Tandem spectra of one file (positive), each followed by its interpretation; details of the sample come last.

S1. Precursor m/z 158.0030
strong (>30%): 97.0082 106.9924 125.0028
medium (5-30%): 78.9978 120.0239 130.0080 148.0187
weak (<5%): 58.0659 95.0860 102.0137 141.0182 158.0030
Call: Unassigned. Observed at 421 s.

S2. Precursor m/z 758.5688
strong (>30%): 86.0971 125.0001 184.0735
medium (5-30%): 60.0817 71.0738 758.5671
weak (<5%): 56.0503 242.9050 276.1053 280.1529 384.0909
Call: phosphatidylcholine; PC 34:2; C42H80NO8P; [M+H]+. Observed at 413 s.
Peak assignments: 60.0817 C3H10N+; 86.0971 C5H12N+; 125.0001 C2H6O4P+; 184.0735 C5H15NO4P+; 758.5671 precursor

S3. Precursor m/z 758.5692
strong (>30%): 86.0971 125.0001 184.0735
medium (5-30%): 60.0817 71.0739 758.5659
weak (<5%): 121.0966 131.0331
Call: phosphatidylcholine; PC 34:2; C42H80NO8P; [M+H]+. Sum composition; the individual chains are not resolved. Observed at 419 s.
Peak assignments: 60.0817 C3H10N+; 86.0971 C5H12N+; 125.0001 C2H6O4P+; 184.0735 C5H15NO4P+; 758.5659 precursor

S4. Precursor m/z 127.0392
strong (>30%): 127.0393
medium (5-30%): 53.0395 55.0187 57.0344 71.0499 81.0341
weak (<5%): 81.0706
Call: Ion formula C6H7O3+; adduct and structure open. Likely class: Pyrans. Observed at 416 s.
Peak assignments: 53.0395 C4H5+ loss of C2H2O3; 55.0187 C3H3O+ loss of C3H4O2; 57.0344 C3H5O+ loss of C3H2O2; 71.0499 C4H7O+ loss of C2O2; 81.0341 C5H5O+ loss of CH2O2; 127.0393 precursor

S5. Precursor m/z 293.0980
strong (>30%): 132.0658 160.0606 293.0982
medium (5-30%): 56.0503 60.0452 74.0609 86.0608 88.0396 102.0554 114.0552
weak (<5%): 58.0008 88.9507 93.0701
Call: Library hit: EDTA; C10H16N2O8; [M+H]+; O=C(O)CN(CCN(CC(=O)O)CC(=O)O)CC(=O)O. Belongs to Organic acids and derivatives > Carboxylic acids and derivatives. Observed at 419 s.
Peak assignments: 56.0503 C3H6N+; 60.0452 C2H6NO+; 74.0609 C3H8NO+; 86.0608 C4H8NO+; 88.0396 C3H6NO2+; 102.0554 C4H8NO2+; 114.0552 C5H8NO2+; 132.0658 C5H10NO3+; 160.0606 C6H10NO4+ (piece *CCN(CC(=O)O)CC(=O)O); 293.0982 precursor

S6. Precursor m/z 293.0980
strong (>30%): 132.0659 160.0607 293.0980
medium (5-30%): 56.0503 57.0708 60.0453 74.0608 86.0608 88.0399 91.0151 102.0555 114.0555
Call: EDTA, C10H16N2O8, [M+H]+, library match (level 2). SMILES C(CN(CC(=O)O)CC(=O)O)N(CC(=O)O)CC(=O)O. Compound class: Carboxylic acids and derivatives. Observed at 426 s.
Peak assignments: 56.0503 C3H6N+; 60.0453 C2H6NO+; 74.0608 C3H8NO+; 86.0608 C4H8NO+; 88.0399 C3H6NO2+; 102.0555 C4H8NO2+; 114.0555 C5H8NO2+; 132.0659 C5H10NO3+; 160.0607 C6H10NO4+ (piece *CCN(CC(=O)O)CC(=O)O); 293.0980 precursor

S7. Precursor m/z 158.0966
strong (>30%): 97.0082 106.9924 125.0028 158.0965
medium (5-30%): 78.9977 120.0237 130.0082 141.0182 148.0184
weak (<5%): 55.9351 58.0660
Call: No annotation. Observed at 415 s.

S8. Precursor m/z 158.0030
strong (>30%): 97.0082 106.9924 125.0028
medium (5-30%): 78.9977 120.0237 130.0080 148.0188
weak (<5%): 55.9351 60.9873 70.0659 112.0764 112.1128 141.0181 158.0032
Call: No annotation. Observed at 414 s.

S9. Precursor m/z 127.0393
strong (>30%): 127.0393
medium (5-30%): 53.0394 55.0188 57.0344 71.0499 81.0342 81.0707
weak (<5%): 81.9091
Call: Ion formula C6H7O3+; adduct and structure open. Likely class: Pyrans. Observed at 422 s.
Peak assignments: 53.0394 C4H5+ loss of C2H2O3; 55.0188 C3H3O+ loss of C3H4O2; 57.0344 C3H5O+ loss of C3H2O2; 71.0499 C4H7O+ loss of C2O2; 81.0342 C5H5O+ loss of CH2O2; 127.0393 precursor

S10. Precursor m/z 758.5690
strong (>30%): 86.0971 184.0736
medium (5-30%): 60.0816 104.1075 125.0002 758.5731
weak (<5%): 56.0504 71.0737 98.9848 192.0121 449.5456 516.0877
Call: PC 34:2, C42H80NO8P, [M+H]+; phosphatidylcholine by its class-specific fragments. Observed at 426 s.
Peak assignments: 60.0816 C3H10N+; 86.0971 C5H12N+; 104.1075 C5H14NO+; 125.0002 C2H6O4P+; 184.0736 C5H15NO4P+; 758.5731 precursor

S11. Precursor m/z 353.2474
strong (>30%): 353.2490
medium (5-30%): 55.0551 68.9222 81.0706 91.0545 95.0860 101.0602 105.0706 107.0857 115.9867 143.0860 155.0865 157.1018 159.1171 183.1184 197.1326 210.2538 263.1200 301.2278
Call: Ion formula C24H33O2+; adduct and structure open. Likely class: Steroids and steroid derivatives. Possibly formed in the source. Observed at 418 s.
Peak assignments: 55.0551 C4H7+; 81.0706 C6H9+; 91.0545 C7H7+; 95.0860 C7H11+; 101.0602 C5H9O2+; 105.0706 C8H9+; 107.0857 C8H11+; 143.0860 C11H11+; 155.0865 C12H11+; 157.1018 C12H13+; 159.1171 C12H15+; 183.1184 C14H15+; 197.1326 C15H17+; 353.2490 precursor

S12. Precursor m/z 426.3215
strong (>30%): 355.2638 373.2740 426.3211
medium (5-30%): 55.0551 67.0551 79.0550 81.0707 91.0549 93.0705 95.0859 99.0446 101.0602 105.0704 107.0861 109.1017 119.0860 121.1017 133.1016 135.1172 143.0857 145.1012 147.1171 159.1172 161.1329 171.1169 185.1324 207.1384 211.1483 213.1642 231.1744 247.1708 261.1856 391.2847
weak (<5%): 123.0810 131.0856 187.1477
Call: [M+NH4]+, C24H40O5, CC(CCC(=O)O)C1CCC2C3C(O)CC4CC(O)CCC4(C)C3CC(O)C12C, cholic acid [level 2]. Observed at 427 s.
Peak assignments: 55.0551 C4H7+; 67.0551 C5H7+; 79.0550 C6H7+; 81.0707 C6H9+; 91.0549 C7H7+; 93.0705 C7H9+; 95.0859 C7H11+; 101.0602 C5H9O2+ (piece *C(C)CCC(=O)O); 105.0704 C8H9+; 107.0861 C8H11+; 109.1017 C8H13+; 119.0860 C9H11+; 121.1017 C9H13+; 131.0856 C10H11+; 133.1016 C10H13+; 135.1172 C10H15+; 143.0857 C11H11+; 145.1012 C11H13+; 147.1171 C11H15+; 159.1172 C12H15+; 161.1329 C12H17+; 171.1169 C13H15+; 185.1324 C14H17+; 211.1483 C16H19+; 213.1642 C16H21+; 355.2638 C24H35O2+ loss of H9NO3; 373.2740 C24H37O3+ loss of 2 H2O + NH3; 391.2847 C24H39O4+ loss of H2O + NH3; 426.3211 precursor

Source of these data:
Organism: Mus musculus
Acquired on: Q Exactive
Preparation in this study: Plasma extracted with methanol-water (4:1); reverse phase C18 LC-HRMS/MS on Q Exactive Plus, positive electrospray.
Extract: methanol-water (4:1)
Material: blood plasma
Strain: C57Bl/6j
Method: C18 positive, Q Exactive Plus
Treatment: control diet
Health: healthy
Data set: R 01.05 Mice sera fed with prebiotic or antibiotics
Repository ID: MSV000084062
